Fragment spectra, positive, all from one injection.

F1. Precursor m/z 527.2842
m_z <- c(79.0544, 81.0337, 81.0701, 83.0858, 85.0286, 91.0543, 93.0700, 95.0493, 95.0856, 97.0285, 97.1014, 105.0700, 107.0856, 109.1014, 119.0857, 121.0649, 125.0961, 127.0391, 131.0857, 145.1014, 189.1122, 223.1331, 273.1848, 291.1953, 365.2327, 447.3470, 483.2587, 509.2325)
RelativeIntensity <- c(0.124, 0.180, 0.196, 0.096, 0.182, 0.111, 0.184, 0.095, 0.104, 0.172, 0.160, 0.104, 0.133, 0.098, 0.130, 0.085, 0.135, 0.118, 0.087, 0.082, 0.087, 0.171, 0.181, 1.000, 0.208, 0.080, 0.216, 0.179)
Ion formula C27H43O10+; adduct and structure open. It comes off at 10.1 min.
Peaks: 483.2587 C25H39O9+; 365.2327 C21H33O5+; 291.1953 C18H27O3+; 273.1848 C18H25O2+; 223.1331 C13H19O3+; 189.1122 C9H17O4+; 145.1014 C11H13+; 131.0857 C10H11+; 127.0391 C6H7O3+; 125.0961 C8H13O+; 121.0649 C8H9O+; 119.0857 C9H11+; 109.1014 C8H13+; 107.0856 C8H11+; 105.0700 C8H9+; 97.1014 C7H13+; 97.0285 C5H5O2+; 95.0856 C7H11+; 95.0493 C6H7O+; 93.0700 C7H9+; 91.0543 C7H7+; 85.0286 C4H5O2+; 83.0858 C6H11+; 81.0701 C6H9+; 81.0337 C5H5O+; 79.0544 C6H7+

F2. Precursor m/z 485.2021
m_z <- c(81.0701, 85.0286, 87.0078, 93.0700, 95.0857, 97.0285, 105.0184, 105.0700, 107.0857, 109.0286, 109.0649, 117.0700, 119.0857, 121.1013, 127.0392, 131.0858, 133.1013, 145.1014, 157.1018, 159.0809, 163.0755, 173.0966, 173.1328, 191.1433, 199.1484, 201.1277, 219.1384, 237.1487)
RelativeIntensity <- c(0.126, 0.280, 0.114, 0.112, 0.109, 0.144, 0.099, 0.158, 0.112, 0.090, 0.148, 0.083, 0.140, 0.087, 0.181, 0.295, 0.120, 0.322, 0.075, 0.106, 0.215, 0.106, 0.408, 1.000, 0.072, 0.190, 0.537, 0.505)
Likely formula C23H32O11 ([M+H]+, ion C23H33O11+). It comes off at 10.4 min.
Peaks: 237.1487 C14H21O3+; 219.1384 C14H19O2+; 201.1277 C14H17O+; 199.1484 C15H19+; 191.1433 C13H19O+; 173.1328 C13H17+; 173.0966 C12H13O+; 163.0755 C10H11O2+; 159.0809 C11H11O+; 157.1018 C12H13+; 145.1014 C11H13+; 133.1013 C10H13+; 131.0858 C10H11+; 127.0392 C6H7O3+; 121.1013 C9H13+; 119.0857 C9H11+; 117.0700 C9H9+; 109.0649 C7H9O+; 109.0286 C6H5O2+; 107.0857 C8H11+; 105.0700 C8H9+; 105.0184 C3H5O4+; 97.0285 C5H5O2+; 95.0857 C7H11+; 93.0700 C7H9+; 87.0078 C3H3O3+; 85.0286 C4H5O2+; 81.0701 C6H9+

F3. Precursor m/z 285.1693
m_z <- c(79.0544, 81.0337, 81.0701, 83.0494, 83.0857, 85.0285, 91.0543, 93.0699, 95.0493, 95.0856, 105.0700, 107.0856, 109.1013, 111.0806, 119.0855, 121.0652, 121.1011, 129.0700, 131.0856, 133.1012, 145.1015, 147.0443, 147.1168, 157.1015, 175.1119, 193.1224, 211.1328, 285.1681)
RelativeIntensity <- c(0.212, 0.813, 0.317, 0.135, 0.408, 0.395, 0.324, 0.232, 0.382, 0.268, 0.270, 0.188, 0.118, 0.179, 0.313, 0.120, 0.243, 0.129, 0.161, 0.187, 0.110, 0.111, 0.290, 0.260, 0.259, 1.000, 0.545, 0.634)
Ion formula C15H25O5+; adduct and structure open. Class: Fatty Acyls. It comes off at 10.1 min.
Peaks: 285.1681 precursor; 211.1328 C12H19O3+; 193.1224 C12H17O2+; 175.1119 C12H15O+; 157.1015 C12H13+; 147.1168 C11H15+; 147.0443 C9H7O2+; 145.1015 C11H13+; 133.1012 C10H13+; 131.0856 C10H11+; 129.0700 C10H9+; 121.1011 C9H13+; 121.0652 C8H9O+; 119.0855 C9H11+; 111.0806 C7H11O+; 109.1013 C8H13+; 107.0856 C8H11+; 105.0700 C8H9+; 95.0856 C7H11+; 95.0493 C6H7O+; 93.0699 C7H9+; 91.0543 C7H7+; 85.0285 C4H5O2+; 83.0857 C6H11+; 83.0494 C5H7O+; 81.0701 C6H9+; 81.0337 C5H5O+; 79.0544 C6H7+

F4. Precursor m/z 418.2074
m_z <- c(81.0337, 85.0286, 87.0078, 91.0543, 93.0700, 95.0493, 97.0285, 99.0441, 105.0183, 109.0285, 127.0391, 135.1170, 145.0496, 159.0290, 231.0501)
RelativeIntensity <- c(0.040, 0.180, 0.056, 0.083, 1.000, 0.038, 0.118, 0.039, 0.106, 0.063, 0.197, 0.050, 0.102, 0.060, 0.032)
Likely formula C19H28O9 ([M+NH4]+, ion C19H32NO9+). Class: Prenol lipids. It comes off at 10.6 min.
Peaks: 159.0290 C6H7O5+; 145.0496 C6H9O4+; 135.1170 C10H15+; 127.0391 C6H7O3+; 109.0285 C6H5O2+; 105.0183 C3H5O4+; 97.0285 C5H5O2+; 93.0700 C7H9+; 91.0543 C7H7+; 87.0078 C3H3O3+; 85.0286 C4H5O2+

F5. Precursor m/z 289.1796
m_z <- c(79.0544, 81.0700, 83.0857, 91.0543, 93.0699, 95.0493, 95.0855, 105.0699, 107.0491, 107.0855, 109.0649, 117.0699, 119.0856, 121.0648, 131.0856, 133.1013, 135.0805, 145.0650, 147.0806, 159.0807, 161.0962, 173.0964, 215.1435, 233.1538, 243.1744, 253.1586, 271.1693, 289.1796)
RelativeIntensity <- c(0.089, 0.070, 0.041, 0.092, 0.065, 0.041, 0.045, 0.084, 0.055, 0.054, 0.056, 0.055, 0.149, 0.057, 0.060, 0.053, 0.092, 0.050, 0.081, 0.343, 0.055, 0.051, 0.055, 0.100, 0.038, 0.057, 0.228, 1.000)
Level 3: related to the [M+H-H2O]+ ion of 12,15-dihydroxy-7-methyl-8-oxabicyclo[11.3.0]hexadeca-2,10-dien-9-one, CC1CCCC=CC2CC(O)CC2C(O)C=CC(=O)O1, with +C2H2 (+26.0157 Da). Ion formula C18H25O3+. The link is tentative. It comes off at 10.9 min.
Peaks: 289.1796 precursor; 271.1693 C18H23O2+; 253.1586 C18H21O+; 243.1744 C17H23O+; 173.0964 C12H13O+; 161.0962 C11H13O+; 159.0807 C11H11O+; 147.0806 C10H11O+; 135.0805 C9H11O+; 133.1013 C10H13+; 131.0856 C10H11+; 121.0648 C8H9O+; 119.0856 C9H11+; 117.0699 C9H9+; 109.0649 C7H9O+; 107.0855 C8H11+; 107.0491 C7H7O+; 105.0699 C8H9+; 95.0855 C7H11+; 95.0493 C6H7O+; 93.0699 C7H9+; 91.0543 C7H7+; 83.0857 C6H11+; 81.0700 C6H9+; 79.0544 C6H7+

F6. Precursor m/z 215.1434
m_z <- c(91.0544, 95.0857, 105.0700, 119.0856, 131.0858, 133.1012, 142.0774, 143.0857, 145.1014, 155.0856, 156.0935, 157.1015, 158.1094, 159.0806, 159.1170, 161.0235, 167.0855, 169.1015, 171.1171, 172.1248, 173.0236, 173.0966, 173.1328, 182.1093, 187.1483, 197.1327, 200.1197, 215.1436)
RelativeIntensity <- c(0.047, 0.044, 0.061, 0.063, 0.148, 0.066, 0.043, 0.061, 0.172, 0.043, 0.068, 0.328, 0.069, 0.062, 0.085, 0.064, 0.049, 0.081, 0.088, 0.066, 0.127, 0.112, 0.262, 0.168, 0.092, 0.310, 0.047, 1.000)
Ion formula C15H19O+; adduct and structure open. Class: Prenol lipids. It comes off at 10.5 min.
Peaks: 215.1436 precursor; 200.1197 C14H16O+•; 197.1327 C15H17+; 187.1483 C14H19+; 182.1093 C14H14+•; 173.1328 C13H17+; 173.0966 C12H13O+; 172.1248 C13H16+•; 171.1171 C13H15+; 169.1015 C13H13+; 167.0855 C13H11+; 159.1170 C12H15+; 159.0806 C11H11O+; 158.1094 C12H14+•; 157.1015 C12H13+; 156.0935 C12H12+•; 155.0856 C12H11+; 145.1014 C11H13+; 143.0857 C11H11+; 142.0774 C11H10+•; 133.1012 C10H13+; 131.0858 C10H11+; 119.0856 C9H11+; 105.0700 C8H9+; 95.0857 C7H11+; 91.0544 C7H7+

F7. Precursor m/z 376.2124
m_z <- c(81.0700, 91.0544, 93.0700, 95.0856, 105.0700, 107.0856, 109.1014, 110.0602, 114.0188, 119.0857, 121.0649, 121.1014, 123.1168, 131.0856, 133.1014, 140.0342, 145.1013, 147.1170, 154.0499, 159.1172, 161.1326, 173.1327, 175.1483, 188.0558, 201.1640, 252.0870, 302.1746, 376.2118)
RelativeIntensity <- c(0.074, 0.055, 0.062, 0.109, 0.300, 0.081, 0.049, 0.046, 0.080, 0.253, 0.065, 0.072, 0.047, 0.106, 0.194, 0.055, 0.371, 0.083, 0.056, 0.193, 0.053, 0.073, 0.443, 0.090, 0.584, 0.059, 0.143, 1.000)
Likely formula C21H29NO5 ([M+H]+, ion C21H30NO5+). It comes off at 10.6 min.
Peaks: 376.2118 precursor; 302.1746 C18H24NO3+; 252.0870 C12H14NO5+; 201.1640 C15H21+; 188.0558 C7H10NO5+; 175.1483 C13H19+; 173.1327 C13H17+; 161.1326 C12H17+; 159.1172 C12H15+; 154.0499 C7H8NO3+; 147.1170 C11H15+; 145.1013 C11H13+; 140.0342 C6H6NO3+; 133.1014 C10H13+; 131.0856 C10H11+; 123.1168 C9H15+; 121.1014 C9H13+; 121.0649 C8H9O+; 119.0857 C9H11+; 114.0188 C4H4NO3+; 110.0602 C6H8NO+; 109.1014 C8H13+; 107.0856 C8H11+; 105.0700 C8H9+; 95.0856 C7H11+; 93.0700 C7H9+; 91.0544 C7H7+; 81.0700 C6H9+

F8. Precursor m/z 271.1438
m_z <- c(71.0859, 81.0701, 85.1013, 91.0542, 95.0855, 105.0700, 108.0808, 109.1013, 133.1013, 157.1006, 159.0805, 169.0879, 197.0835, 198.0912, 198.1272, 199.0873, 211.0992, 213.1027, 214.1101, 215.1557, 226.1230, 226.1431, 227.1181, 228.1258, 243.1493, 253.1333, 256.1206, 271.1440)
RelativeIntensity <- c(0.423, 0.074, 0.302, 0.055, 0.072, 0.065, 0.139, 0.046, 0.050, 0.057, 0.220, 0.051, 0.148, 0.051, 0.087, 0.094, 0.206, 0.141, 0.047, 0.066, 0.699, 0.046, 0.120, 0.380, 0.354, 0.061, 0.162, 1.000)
Likely formula C16H18N2O2 ([M+H]+, ion C16H19N2O2+). It comes off at 11.2 min.
Peaks: 271.1440 precursor; 256.1206 C15H16N2O2+•; 253.1333 C16H17N2O+; 243.1493 C15H19N2O+; 228.1258 C14H16N2O+•; 227.1181 C14H15N2O+; 226.1230 C15H16NO+; 213.1027 C13H13N2O+; 211.0992 C14H13NO+•; 199.0873 C12H11N2O+; 198.1272 C14H16N+; 198.0912 C13H12NO+; 197.0835 C13H11NO+•; 159.0805 C11H11O+; 157.1006 C12H13+; 133.1013 C10H13+; 109.1013 C8H13+; 108.0808 C7H10N+; 105.0700 C8H9+; 95.0855 C7H11+; 91.0542 C7H7+; 85.1013 C6H13+; 81.0701 C6H9+; 71.0859 C5H11+

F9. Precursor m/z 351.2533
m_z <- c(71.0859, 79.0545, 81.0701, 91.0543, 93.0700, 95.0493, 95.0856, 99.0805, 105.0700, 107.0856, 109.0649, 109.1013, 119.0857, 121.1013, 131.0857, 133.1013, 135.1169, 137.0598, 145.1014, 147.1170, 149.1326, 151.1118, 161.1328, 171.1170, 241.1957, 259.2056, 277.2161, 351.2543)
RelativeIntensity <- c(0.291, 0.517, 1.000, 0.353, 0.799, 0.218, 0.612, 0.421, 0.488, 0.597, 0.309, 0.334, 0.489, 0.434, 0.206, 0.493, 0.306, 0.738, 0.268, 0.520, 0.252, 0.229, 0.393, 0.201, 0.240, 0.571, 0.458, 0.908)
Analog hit: FA 18:3;O | [M+H]+ | delta +56.0262 | +C3H4O. That gives C21H34O4 ([M+H]+). The formula is firmer than the structure. It comes off at 10.9 min.
Peaks: 351.2543 precursor; 277.2161 C18H29O2+; 259.2056 C18H27O+; 171.1170 C13H15+; 161.1328 C12H17+; 151.1118 C10H15O+; 149.1326 C11H17+; 147.1170 C11H15+; 137.0598 C8H9O2+; 135.1169 C10H15+; 133.1013 C10H13+; 131.0857 C10H11+; 121.1013 C9H13+; 119.0857 C9H11+; 109.1013 C8H13+; 109.0649 C7H9O+; 107.0856 C8H11+; 105.0700 C8H9+; 99.0805 C6H11O+; 95.0856 C7H11+; 95.0493 C6H7O+; 93.0700 C7H9+; 91.0543 C7H7+; 81.0701 C6H9+; 79.0545 C6H7+; 71.0859 C5H11+

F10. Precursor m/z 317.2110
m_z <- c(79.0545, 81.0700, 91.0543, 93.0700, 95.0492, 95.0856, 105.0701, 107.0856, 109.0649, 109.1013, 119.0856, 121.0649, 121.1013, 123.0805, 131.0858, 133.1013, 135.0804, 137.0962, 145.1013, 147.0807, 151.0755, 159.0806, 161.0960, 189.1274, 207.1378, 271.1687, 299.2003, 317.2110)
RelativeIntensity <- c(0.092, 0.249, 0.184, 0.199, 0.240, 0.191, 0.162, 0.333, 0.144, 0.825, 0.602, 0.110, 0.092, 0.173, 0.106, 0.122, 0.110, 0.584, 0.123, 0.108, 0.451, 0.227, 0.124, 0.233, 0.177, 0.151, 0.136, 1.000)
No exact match. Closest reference: FA 18:4+1O, CCC=CCC1C(=O)C=CC1CCCCCCCC(=O)O ([M+H-H2O]+ 275.2006), shifted by +42.0106 (+C2H2O). That gives C20H29O3+. The scaffold is a hypothesis. It comes off at 11.3 min.
Peaks: 317.2110 precursor; 299.2003 C20H27O2+; 207.1378 C13H19O2+; 189.1274 C13H17O+; 161.0960 C11H13O+; 159.0806 C11H11O+; 151.0755 C9H11O2+; 147.0807 C10H11O+; 145.1013 C11H13+; 137.0962 C9H13O+; 135.0804 C9H11O+; 133.1013 C10H13+; 131.0858 C10H11+; 123.0805 C8H11O+; 121.1013 C9H13+; 121.0649 C8H9O+; 119.0856 C9H11+; 109.1013 C8H13+; 109.0649 C7H9O+; 107.0856 C8H11+; 105.0701 C8H9+; 95.0856 C7H11+; 95.0492 C6H7O+; 93.0700 C7H9+; 91.0543 C7H7+; 81.0700 C6H9+; 79.0545 C6H7+

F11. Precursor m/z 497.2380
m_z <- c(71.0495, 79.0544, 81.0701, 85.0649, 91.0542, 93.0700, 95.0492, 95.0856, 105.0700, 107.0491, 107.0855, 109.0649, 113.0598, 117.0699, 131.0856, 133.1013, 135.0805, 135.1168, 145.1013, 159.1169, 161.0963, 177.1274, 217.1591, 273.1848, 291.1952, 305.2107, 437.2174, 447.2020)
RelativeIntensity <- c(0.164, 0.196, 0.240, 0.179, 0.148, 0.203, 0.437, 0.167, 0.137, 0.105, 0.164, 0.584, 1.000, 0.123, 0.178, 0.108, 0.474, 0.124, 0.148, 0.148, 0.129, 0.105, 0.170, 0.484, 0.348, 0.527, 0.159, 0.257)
Ion formula C25H37O10+; adduct and structure open. It comes off at 11.4 min.
Peaks: 447.2020 C24H31O8+; 437.2174 C23H33O8+; 305.2107 C19H29O3+; 291.1952 C18H27O3+; 273.1848 C18H25O2+; 217.1591 C15H21O+; 177.1274 C12H17O+; 161.0963 C11H13O+; 159.1169 C12H15+; 145.1013 C11H13+; 135.1168 C10H15+; 135.0805 C9H11O+; 133.1013 C10H13+; 131.0856 C10H11+; 117.0699 C9H9+; 113.0598 C6H9O2+; 109.0649 C7H9O+; 107.0855 C8H11+; 107.0491 C7H7O+; 105.0700 C8H9+; 95.0856 C7H11+; 95.0492 C6H7O+; 93.0700 C7H9+; 91.0542 C7H7+; 85.0649 C5H9O+; 81.0701 C6H9+; 79.0544 C6H7+; 71.0495 C4H7O+

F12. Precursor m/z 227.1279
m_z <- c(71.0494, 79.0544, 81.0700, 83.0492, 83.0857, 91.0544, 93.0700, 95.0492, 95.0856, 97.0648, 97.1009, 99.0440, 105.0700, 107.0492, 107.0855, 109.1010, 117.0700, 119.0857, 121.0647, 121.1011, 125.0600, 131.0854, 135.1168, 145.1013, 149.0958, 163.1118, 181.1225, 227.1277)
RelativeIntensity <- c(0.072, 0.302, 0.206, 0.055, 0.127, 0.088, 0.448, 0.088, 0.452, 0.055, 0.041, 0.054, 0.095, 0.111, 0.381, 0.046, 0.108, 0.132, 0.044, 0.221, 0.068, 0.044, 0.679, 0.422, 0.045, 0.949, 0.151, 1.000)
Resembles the [M+H]+ spectrum of Dihydroactinidiolide (CC1(C)CCCC2(C)OC(=O)C=C12, m/z 181.1223); the precursor differs by +CH2O2. Likely C12H18O4, observed as [M+H]+. The link is tentative. It comes off at 11.1 min.
Peaks: 227.1277 precursor; 181.1225 C11H17O2+; 163.1118 C11H15O+; 145.1013 C11H13+; 135.1168 C10H15+; 125.0600 C7H9O2+; 121.1011 C9H13+; 121.0647 C8H9O+; 119.0857 C9H11+; 117.0700 C9H9+; 109.1010 C8H13+; 107.0855 C8H11+; 107.0492 C7H7O+; 105.0700 C8H9+; 99.0440 C5H7O2+; 97.0648 C6H9O+; 95.0856 C7H11+; 95.0492 C6H7O+; 93.0700 C7H9+; 91.0544 C7H7+; 83.0492 C5H7O+; 81.0700 C6H9+; 79.0544 C6H7+

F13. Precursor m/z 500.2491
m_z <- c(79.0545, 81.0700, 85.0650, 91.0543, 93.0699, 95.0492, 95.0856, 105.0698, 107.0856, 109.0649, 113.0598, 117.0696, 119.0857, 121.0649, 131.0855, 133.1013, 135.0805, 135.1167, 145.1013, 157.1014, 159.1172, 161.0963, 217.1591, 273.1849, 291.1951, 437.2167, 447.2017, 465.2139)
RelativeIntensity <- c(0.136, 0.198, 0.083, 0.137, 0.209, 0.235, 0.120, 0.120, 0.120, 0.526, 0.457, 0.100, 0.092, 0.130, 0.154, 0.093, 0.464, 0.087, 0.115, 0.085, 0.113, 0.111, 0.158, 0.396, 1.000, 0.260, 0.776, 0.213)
Likely formula C24H34O10 ([M+NH4]+, ion C24H38NO10+). It comes off at 10.5 min.
Peaks: 465.2139 C24H33O9+; 447.2017 C24H31O8+; 437.2167 C23H33O8+; 291.1951 C18H27O3+; 273.1849 C18H25O2+; 217.1591 C15H21O+; 161.0963 C11H13O+; 159.1172 C12H15+; 157.1014 C12H13+; 145.1013 C11H13+; 135.1167 C10H15+; 135.0805 C9H11O+; 133.1013 C10H13+; 131.0855 C10H11+; 121.0649 C8H9O+; 119.0857 C9H11+; 117.0696 C9H9+; 113.0598 C6H9O2+; 109.0649 C7H9O+; 107.0856 C8H11+; 105.0698 C8H9+; 95.0856 C7H11+; 95.0492 C6H7O+; 93.0699 C7H9+; 91.0543 C7H7+; 85.0650 C5H9O+; 81.0700 C6H9+; 79.0545 C6H7+

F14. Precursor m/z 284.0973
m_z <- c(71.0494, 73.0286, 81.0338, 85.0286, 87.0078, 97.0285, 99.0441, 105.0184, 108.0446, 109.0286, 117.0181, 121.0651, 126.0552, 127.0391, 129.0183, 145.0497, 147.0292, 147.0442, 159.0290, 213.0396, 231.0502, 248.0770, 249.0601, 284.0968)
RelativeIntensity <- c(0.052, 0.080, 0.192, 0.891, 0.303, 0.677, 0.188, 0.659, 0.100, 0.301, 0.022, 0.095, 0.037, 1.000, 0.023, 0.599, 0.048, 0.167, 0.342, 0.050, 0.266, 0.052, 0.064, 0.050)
Likely formula C9H14O9 ([M+NH4]+, ion C9H18NO9+). It comes off at 10.9 min.
Peaks: 284.0968 precursor; 249.0601 C9H13O8+; 248.0770 C9H14NO7+; 231.0502 C9H11O7+; 213.0396 C9H9O6+; 159.0290 C6H7O5+; 147.0292 C5H7O5+; 145.0497 C6H9O4+; 127.0391 C6H7O3+; 121.0651 C8H9O+; 109.0286 C6H5O2+; 105.0184 C3H5O4+; 99.0441 C5H7O2+; 97.0285 C5H5O2+; 87.0078 C3H3O3+; 85.0286 C4H5O2+; 81.0338 C5H5O+; 73.0286 C3H5O2+; 71.0494 C4H7O+
Ranked candidates for C9H14O9 [M+NH4]+: O=C(O)CC(=O)OCC1OC(O)C(O)C(O)C1O 0.38; other 0.62

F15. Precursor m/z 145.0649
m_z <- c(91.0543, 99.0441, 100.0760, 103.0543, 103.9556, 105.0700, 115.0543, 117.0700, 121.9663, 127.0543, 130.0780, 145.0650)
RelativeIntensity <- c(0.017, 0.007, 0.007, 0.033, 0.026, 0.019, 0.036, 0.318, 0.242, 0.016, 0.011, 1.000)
Ion formula C10H9O+; adduct and structure open. It comes off at 10.4 min.
Peaks: 145.0650 precursor; 127.0543 C10H7+; 117.0700 C9H9+; 115.0543 C9H7+; 103.0543 C8H7+; 91.0543 C7H7+

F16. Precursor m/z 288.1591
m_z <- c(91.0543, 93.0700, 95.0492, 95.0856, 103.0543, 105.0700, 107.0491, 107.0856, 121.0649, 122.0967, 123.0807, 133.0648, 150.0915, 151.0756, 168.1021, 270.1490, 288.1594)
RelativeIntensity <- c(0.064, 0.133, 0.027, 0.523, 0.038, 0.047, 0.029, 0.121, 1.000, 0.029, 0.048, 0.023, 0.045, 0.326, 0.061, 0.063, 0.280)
Ion formula C17H22NO3+; adduct and structure open. Class: Phenols. It comes off at 10.7 min.
Peaks: 288.1594 precursor; 270.1490 C17H20NO2+; 168.1021 C9H14NO2+; 151.0756 C9H11O2+; 150.0915 C9H12NO+; 123.0807 C8H11O+; 121.0649 C8H9O+; 107.0856 C8H11+; 105.0700 C8H9+; 95.0856 C7H11+; 93.0700 C7H9+; 91.0543 C7H7+

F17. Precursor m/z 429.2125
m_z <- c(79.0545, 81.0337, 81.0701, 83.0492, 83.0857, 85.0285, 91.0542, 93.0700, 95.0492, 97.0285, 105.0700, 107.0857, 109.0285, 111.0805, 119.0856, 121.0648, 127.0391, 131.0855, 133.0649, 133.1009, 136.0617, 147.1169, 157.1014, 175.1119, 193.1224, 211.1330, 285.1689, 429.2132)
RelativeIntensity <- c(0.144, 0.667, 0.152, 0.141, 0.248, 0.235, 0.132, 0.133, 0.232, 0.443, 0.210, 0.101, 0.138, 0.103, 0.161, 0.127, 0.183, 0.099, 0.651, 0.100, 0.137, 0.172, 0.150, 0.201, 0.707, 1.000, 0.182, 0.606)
Ion formula C21H33O9+; adduct and structure open. It comes off at 10.1 min.
Peaks: 429.2132 precursor; 285.1689 C15H25O5+; 211.1330 C12H19O3+; 193.1224 C12H17O2+; 175.1119 C12H15O+; 157.1014 C12H13+; 147.1169 C11H15+; 133.1009 C10H13+; 133.0649 C9H9O+; 131.0855 C10H11+; 127.0391 C6H7O3+; 121.0648 C8H9O+; 119.0856 C9H11+; 111.0805 C7H11O+; 109.0285 C6H5O2+; 107.0857 C8H11+; 105.0700 C8H9+; 97.0285 C5H5O2+; 95.0492 C6H7O+; 93.0700 C7H9+; 91.0542 C7H7+; 85.0285 C4H5O2+; 83.0857 C6H11+; 83.0492 C5H7O+; 81.0701 C6H9+; 81.0337 C5H5O+; 79.0545 C6H7+

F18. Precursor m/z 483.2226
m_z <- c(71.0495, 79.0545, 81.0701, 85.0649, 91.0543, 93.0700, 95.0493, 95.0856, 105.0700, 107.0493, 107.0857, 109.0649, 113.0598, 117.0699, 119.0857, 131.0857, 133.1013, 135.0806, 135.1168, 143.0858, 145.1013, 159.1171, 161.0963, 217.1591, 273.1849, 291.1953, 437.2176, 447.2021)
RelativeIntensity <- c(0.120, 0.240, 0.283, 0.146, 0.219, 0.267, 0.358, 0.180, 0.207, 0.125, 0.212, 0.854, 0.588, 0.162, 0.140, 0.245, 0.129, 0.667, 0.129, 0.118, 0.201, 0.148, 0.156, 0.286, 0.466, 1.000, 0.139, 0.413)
Ion formula C24H35O10+; adduct and structure open. It comes off at 10.5 min.
Peaks: 447.2021 C24H31O8+; 437.2176 C23H33O8+; 291.1953 C18H27O3+; 273.1849 C18H25O2+; 217.1591 C15H21O+; 161.0963 C11H13O+; 159.1171 C12H15+; 145.1013 C11H13+; 143.0858 C11H11+; 135.1168 C10H15+; 135.0806 C9H11O+; 133.1013 C10H13+; 131.0857 C10H11+; 119.0857 C9H11+; 117.0699 C9H9+; 113.0598 C6H9O2+; 109.0649 C7H9O+; 107.0857 C8H11+; 107.0493 C7H7O+; 105.0700 C8H9+; 95.0856 C7H11+; 95.0493 C6H7O+; 93.0700 C7H9+; 91.0543 C7H7+; 85.0649 C5H9O+; 81.0701 C6H9+; 79.0545 C6H7+; 71.0495 C4H7O+

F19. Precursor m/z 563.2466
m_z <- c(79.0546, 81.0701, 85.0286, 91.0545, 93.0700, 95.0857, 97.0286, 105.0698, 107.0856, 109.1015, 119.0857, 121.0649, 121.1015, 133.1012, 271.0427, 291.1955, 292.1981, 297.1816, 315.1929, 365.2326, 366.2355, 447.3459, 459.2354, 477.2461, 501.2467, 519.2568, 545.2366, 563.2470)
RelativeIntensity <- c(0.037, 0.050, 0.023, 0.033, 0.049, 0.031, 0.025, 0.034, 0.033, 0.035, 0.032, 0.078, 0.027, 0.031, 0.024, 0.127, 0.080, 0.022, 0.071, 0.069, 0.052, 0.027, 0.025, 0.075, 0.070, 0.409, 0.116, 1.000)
Likely formula C27H40O11 ([M+Na]+, ion C27H40NaO11+). It comes off at 10.2 min.
Peaks: 563.2470 precursor; 545.2366 C27H38NaO10+; 519.2568 C26H40NaO9+; 501.2467 C26H38NaO8+; 477.2461 C24H38NaO8+; 459.2354 C24H36NaO7+; 365.2326 C21H33O5+; 315.1929 C18H28NaO3+; 297.1816 C18H26NaO2+; 291.1955 C18H27O3+; 271.0427 C9H12NaO8+; 133.1012 C10H13+; 121.1015 C9H13+; 121.0649 C8H9O+; 119.0857 C9H11+; 109.1015 C8H13+; 107.0856 C8H11+; 105.0698 C8H9+; 97.0286 C5H5O2+; 95.0857 C7H11+; 93.0700 C7H9+; 91.0545 C7H7+; 85.0286 C4H5O2+; 81.0701 C6H9+; 79.0546 C6H7+

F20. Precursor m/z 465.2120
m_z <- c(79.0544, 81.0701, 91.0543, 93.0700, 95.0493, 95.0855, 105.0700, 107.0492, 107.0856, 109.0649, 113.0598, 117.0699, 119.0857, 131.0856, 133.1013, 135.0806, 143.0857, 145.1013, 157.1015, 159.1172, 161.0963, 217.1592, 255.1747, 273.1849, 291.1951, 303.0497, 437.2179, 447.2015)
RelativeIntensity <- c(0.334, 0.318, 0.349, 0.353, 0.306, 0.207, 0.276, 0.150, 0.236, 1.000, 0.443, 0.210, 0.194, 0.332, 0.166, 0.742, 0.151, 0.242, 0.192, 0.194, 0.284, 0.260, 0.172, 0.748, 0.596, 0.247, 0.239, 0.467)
Ion formula C24H33O9+; adduct and structure open. It comes off at 10.5 min.
Peaks: 447.2015 C24H31O8+; 437.2179 C23H33O8+; 291.1951 C18H27O3+; 273.1849 C18H25O2+; 255.1747 C18H23O+; 217.1592 C15H21O+; 161.0963 C11H13O+; 159.1172 C12H15+; 157.1015 C12H13+; 145.1013 C11H13+; 143.0857 C11H11+; 135.0806 C9H11O+; 133.1013 C10H13+; 131.0856 C10H11+; 119.0857 C9H11+; 117.0699 C9H9+; 113.0598 C6H9O2+; 109.0649 C7H9O+; 107.0856 C8H11+; 107.0492 C7H7O+; 105.0700 C8H9+; 95.0855 C7H11+; 95.0493 C6H7O+; 93.0700 C7H9+; 91.0543 C7H7+; 81.0701 C6H9+; 79.0544 C6H7+

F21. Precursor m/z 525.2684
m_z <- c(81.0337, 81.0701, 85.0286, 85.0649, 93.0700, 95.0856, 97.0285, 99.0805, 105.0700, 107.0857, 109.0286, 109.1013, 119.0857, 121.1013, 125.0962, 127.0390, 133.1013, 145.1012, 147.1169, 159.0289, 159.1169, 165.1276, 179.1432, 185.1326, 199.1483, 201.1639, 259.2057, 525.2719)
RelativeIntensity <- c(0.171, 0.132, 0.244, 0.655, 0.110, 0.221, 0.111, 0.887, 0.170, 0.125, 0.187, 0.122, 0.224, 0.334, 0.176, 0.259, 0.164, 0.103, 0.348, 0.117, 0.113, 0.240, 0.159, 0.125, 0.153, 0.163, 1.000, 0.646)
Ion formula C27H41O10+; adduct and structure open. It comes off at 10.2 min.
Peaks: 525.2719 precursor; 259.2057 C18H27O+; 201.1639 C15H21+; 199.1483 C15H19+; 185.1326 C14H17+; 179.1432 C12H19O+; 165.1276 C11H17O+; 159.1169 C12H15+; 159.0289 C6H7O5+; 147.1169 C11H15+; 145.1012 C11H13+; 133.1013 C10H13+; 127.0390 C6H7O3+; 125.0962 C8H13O+; 121.1013 C9H13+; 119.0857 C9H11+; 109.1013 C8H13+; 109.0286 C6H5O2+; 107.0857 C8H11+; 105.0700 C8H9+; 99.0805 C6H11O+; 97.0285 C5H5O2+; 95.0856 C7H11+; 93.0700 C7H9+; 85.0649 C5H9O+; 85.0286 C4H5O2+; 81.0701 C6H9+; 81.0337 C5H5O+

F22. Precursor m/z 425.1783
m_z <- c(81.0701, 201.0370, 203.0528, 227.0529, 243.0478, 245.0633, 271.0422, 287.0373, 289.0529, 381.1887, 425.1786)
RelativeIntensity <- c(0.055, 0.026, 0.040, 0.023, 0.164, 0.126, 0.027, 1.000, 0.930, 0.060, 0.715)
Likely formula C19H30O9 ([M+Na]+, ion C19H30NaO9+). It comes off at 10.8 min.
Peaks: 425.1786 precursor; 381.1887 C18H30NaO7+; 289.0529 C9H14NaO9+; 287.0373 C9H12NaO9+; 245.0633 C8H14NaO7+; 243.0478 C8H12NaO7+; 203.0528 C6H12NaO6+; 81.0701 C6H9+
Ranked candidates for C19H30O9 [M+Na]+: C=CC(C)(CCC=C(C)C)OC1OC(COC(=O)CC(=O)O)C(O)C(O)C1O 0.49; CC(C)=CCCC(C)=CCOC1OC(COC(=O)CC(=O)O)C(O)C(O)C1O 0.18; other 0.33

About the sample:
Organism: Solanum lycopersicum
Instrument: Q Exactive
Run details: method: Scherzo column, positive ESI, Q Exactive; extract: methanol-water (1:1); material: Leaves
Project: Tomato Endophyte Positive Mode
Tags: Tomato, Endophyte
